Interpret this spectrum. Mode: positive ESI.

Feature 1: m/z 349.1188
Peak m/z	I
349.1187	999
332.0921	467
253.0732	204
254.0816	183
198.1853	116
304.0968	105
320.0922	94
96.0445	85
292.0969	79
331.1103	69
Ion formula probably C20H17N2O4+. Observed at 245 s.
Fragment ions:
349.1187 = C20H17N2O4+ precursor
332.0921 = C20H14NO4+ (NH3 lost)
320.0922 = C19H14NO4+ (CH3N lost)
304.0968 = C19H14NO3+ (CH3NO lost)
292.0969 = C18H14NO3+ (C2H3NO lost)
254.0816 = C15H12NO3+ (C5H5NO lost)
253.0732 = C15H11NO3+•
96.0445 = C5H6NO+

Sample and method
Organism listed for the study: Bacteria
Acquired on: Q Exactive
Study design: Cheese-associated bacterial cultures were grown under different levels of iron limitation, with and without added iron, and extracted with methanol to look for siderophores. Cultures of two isolates and a CCA medium series are compared across dilution levels of the medium.
This injection: strain: JB182
Data set: Cheese culture extracts 20190516
